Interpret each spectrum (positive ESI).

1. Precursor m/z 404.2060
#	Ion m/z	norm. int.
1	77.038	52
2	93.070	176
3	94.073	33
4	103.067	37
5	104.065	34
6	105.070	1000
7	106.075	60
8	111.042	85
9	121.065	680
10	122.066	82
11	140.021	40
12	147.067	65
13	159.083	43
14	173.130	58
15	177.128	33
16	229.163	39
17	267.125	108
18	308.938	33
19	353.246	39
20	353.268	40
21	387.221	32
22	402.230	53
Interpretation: Likely formula C22H26O6 ([M+NH4]+, ion C22H30NO6+). (p = 0.93). Retention time: 318 s.
Ranked candidates for C22H26O6 [M+NH4]+: Cc1ccc(C2OC3COC(c4ccc(C)cc4)OC3C(C(O)CO)O2)cc1, p=0.46; Cc1ccc(C2OCC(C(O)C(O)C3COC(c4ccc(C)cc4)O3)O2)cc1, p=0.08; Cc1ccccc1C1OC2COC(c3ccccc3C)OC2C(C(O)CO)O1, p=0.05; Cc1ccc(C2OCC(C3OC(c4ccc(C)cc4)OC3C(O)CO)O2)cc1, p=0.05; not listed, p=0.36
Peak assignments: 77.038 = C6H5+; 93.070 = C7H9+; 105.070 = C8H9+; 121.065 = C8H9O+; 267.125 = C17H17NO2+•

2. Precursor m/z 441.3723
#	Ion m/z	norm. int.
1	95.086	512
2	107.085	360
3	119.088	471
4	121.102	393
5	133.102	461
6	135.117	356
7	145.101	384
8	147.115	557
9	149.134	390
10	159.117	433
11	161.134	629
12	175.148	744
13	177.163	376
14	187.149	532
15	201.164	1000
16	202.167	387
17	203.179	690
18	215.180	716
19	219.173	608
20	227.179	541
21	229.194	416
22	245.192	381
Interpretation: Ion formula C30H49O2+; adduct and structure open. (p = 1.00). Retention time: 444 s.
Peak assignments: 95.086 = C7H11+; 107.085 = C8H11+; 121.102 = C9H13+; 133.102 = C10H13+; 135.117 = C10H15+; 145.101 = C11H13+; 159.117 = C12H15+; 175.148 = C13H19+; 177.163 = C13H21+; 187.149 = C14H19+; 201.164 = C15H21+; 203.179 = C15H23+; 215.180 = C16H23+; 227.179 = C17H23+; 229.194 = C17H25+

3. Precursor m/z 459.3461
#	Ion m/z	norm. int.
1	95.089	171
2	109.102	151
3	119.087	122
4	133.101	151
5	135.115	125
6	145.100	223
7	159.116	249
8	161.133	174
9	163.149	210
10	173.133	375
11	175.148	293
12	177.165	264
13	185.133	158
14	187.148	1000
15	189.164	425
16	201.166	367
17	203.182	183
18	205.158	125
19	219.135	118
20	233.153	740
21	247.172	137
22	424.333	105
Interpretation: Likely formula C29H46O4 ([M+H]+, ion C29H47O4+). Likely class: Prenol lipids. (p = 0.96). Retention time: 366 s.
Peak assignments: 109.102 = C8H13+; 133.101 = C10H13+; 159.116 = C12H15+; 161.133 = C12H17+; 163.149 = C12H19+; 173.133 = C13H17+; 175.148 = C13H19+; 185.133 = C14H17+; 187.148 = C14H19+; 189.164 = C14H21+; 205.158 = C14H21O+; 233.153 = C15H21O2+; 424.333 = C29H44O2+•

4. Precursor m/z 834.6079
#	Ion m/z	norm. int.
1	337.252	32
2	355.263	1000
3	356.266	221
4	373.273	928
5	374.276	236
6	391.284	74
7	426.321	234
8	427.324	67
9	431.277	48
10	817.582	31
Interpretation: Ion formula C48H84NO10+; adduct and structure open. Likely class: Steroids and steroid derivatives. (p = 0.97). Retention time: 313 s.
Peak assignments: 355.263 = C24H35O2+; 373.273 = C24H37O3+; 391.284 = C24H39O4+; 426.321 = C24H44NO5+

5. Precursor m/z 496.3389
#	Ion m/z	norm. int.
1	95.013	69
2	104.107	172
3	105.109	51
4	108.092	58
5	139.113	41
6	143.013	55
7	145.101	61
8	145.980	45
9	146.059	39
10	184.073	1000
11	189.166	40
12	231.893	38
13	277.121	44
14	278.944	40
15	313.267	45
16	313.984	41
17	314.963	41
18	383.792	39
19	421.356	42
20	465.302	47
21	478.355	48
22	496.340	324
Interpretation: [M+H]+ of LPC 16:0, C24H50NO7P (rule-based lipid annotation). Retention time: 394 s.
Peak assignments: 95.013 = C5H3O2+; 104.107 = C5H14NO+; 145.101 = C11H13+; 184.073 = C5H15NO4P+; 496.340 = C24H51NO7P+ (precursor)

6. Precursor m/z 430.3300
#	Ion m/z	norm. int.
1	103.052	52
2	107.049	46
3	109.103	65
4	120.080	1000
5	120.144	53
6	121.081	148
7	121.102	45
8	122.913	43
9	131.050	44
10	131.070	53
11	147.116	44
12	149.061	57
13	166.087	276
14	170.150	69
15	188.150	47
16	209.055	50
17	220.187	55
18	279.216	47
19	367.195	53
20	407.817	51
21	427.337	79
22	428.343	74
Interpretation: Ion formula C27H44NO3+; adduct and structure open. (p = 0.96). Retention time: 497 s.
Peak assignments: 107.049 = C7H7O+; 120.080 = C8H10N+; 131.070 = C6H11O3+; 147.116 = C11H15+; 166.087 = C9H12NO2+

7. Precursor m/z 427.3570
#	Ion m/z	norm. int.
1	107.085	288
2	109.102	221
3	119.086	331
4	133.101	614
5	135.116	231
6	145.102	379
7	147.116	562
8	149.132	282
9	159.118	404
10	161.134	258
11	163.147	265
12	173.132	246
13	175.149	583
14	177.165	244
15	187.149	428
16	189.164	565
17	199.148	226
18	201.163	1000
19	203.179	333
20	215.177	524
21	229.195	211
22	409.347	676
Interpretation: Ion formula C29H47O2+; adduct and structure open. (p = 1.00). Retention time: 491 s.
Peak assignments: 107.085 = C8H11+; 119.086 = C9H11+; 133.101 = C10H13+; 135.116 = C10H15+; 147.116 = C11H15+; 149.132 = C11H17+; 163.147 = C12H19+; 173.132 = C13H17+; 175.149 = C13H19+; 189.164 = C14H21+; 199.148 = C15H19+; 201.163 = C15H21+; 203.179 = C15H23+; 229.195 = C17H25+; 409.347 = C29H45O+

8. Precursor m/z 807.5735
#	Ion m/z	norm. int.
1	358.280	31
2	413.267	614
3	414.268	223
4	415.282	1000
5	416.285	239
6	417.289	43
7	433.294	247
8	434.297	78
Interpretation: Ion formula C48H80NaO8+; adduct and structure open. Likely class: Steroids and steroid derivatives. (p = 1.00). Retention time: 360 s.
Peak assignments: 413.267 = C24H38NaO4+; 415.282 = C24H40NaO4+; 433.294 = C26H41O5+

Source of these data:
Species: Mus musculus
Mass spectrometer: impact
Method: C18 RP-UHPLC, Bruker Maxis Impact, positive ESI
Extract: methanol-water (1:1)
Material: caecum tissue
Health: healthy
Data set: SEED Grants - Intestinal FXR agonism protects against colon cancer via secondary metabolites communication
